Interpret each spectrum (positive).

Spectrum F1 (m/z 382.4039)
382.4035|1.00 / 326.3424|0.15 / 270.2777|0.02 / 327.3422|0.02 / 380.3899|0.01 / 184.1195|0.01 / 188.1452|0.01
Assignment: Likely formula C25H51NO ([M+H]+, ion C25H52NO+). Estimated probability 0.94. Retention time: 10.5 min.
Peak formulas, by exact mass: 382.4035 = C25H52NO+ (precursor) | 326.3424 = C21H44NO+ (C4H8 lost) | 270.2777 = C17H36NO+ (C8H16 lost)

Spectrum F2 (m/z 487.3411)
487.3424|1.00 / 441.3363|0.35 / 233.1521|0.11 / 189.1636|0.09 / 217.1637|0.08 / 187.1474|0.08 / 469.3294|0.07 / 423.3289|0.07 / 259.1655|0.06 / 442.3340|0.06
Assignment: The ion is C30H47O5+. Estimated probability 1.00. Retention time: 5.5 min.
Peak formulas, by exact mass: 487.3424 = C30H47O5+ (precursor) | 469.3294 = C30H45O4+ (H2O lost) | 441.3363 = C29H45O3+ (CH2O2 lost) | 189.1636 = C14H21+ | 187.1474 = C14H19+

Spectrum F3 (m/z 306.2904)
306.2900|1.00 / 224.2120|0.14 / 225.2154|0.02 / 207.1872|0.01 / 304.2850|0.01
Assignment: The ion is C19H36N3+. Estimated probability 0.96. Retention time: 5.9 min.
Peak formulas, by exact mass: 224.2120 = C13H26N3+ (C6H10 lost)
Structure candidates for C19H35N3 [M+H]+, most likely first: 1,2,3-tricyclohexylguanidine, C1CCC(N=C(NC2CCCCC2)NC2CCCCC2)CC1: 0.10 | not listed: 0.90

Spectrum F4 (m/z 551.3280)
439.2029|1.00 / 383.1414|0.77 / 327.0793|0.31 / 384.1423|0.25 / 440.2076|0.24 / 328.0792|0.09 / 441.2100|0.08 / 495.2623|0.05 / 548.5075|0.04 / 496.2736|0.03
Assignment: Likely formula C34H47O4P ([M+H]+, ion C34H48O4P+). Class: Organic phosphoric acids and derivatives. Estimated probability 0.95. Retention time: 9.9 min.
Peak formulas, by exact mass: 439.2029 = C26H32O4P+ (C8H16 lost) | 383.1414 = C22H24O4P+ (C12H24 lost) | 327.0793 = C18H16O4P+
Structure candidates for C34H47O4P [M+H]+, most likely first: bis(2,4-ditert-butylphenyl) phenyl phosphate, CC(C)(C)c1ccc(OP(=O)(Oc2ccccc2)Oc2ccc(C(C)(C)C)cc2C(C)(C)C)c(C(C)(C)C)c1: 0.21 | CC(C)(C)c1ccc(OP(=O)(Oc2ccc(C(C)(C)C)cc2)Oc2ccc(C(C)(C)C)cc2C(C)(C)C)cc1 (in silico): 0.03 | not listed: 0.76

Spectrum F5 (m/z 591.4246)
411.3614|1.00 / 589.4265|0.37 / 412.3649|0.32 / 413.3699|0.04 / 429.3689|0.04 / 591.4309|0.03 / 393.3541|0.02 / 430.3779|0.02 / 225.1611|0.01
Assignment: Likely formula C35H58O7 ([M+H]+, ion C35H59O7+). Estimated probability 0.95. Retention time: 8.0 min.
Peak formulas, by exact mass: 411.3614 = C29H47O+ (C6H12O6 lost)
Structure candidates for C35H58O7 [M+H]+, most likely first: CCC(CCC(C)C1CCC2C3C(=O)C=C4CC(OC5OC(CO)C(O)C(O)C5O)CCC4(C)C3CCC12C)C(C)C: 0.47 | not listed: 0.53

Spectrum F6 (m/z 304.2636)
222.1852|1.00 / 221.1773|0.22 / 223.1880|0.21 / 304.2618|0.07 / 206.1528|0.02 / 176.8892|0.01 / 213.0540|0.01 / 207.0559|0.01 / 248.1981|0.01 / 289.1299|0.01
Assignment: Likely formula C20H33NO ([M+H]+, ion C20H34NO+). Estimated probability 0.98. Retention time: 5.3 min.
Peak formulas, by exact mass: 304.2618 = C20H34NO+ (precursor) | 222.1852 = C14H24NO+ (C6H10 lost) | 221.1773 = C14H23NO+•
Structure candidates for C20H33NO [M+H]+, most likely first: 2,4-ditert-butyl-6-(cyclohexylamino)phenol, CC(C)(C)c1cc(NC2CCCCC2)c(O)c(C(C)(C)C)c1: 0.22 | CC(C)(C)c1cc(NC2CCCCC2)cc(C(C)(C)C)c1O (in silico): 0.09 | not listed: 0.69

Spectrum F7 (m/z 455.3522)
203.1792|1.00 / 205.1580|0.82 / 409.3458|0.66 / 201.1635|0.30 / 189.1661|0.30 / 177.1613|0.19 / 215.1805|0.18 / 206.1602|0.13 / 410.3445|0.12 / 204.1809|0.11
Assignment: The ion is C30H47O3+. Class: Prenol lipids. Estimated probability 1.00. Retention time: 6.7 min.
Peak formulas, by exact mass: 409.3458 = C29H45O+ (CH2O2 lost) | 205.1580 = C14H21O+ | 203.1792 = C15H23+ | 201.1635 = C15H21+

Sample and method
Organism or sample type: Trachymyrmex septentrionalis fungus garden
Acquired on: maXis
Material: fungus garden
Extract: dichloromethane/methanol
Method: C18 reversed phase, ESI, maXis Q-TOF
Study: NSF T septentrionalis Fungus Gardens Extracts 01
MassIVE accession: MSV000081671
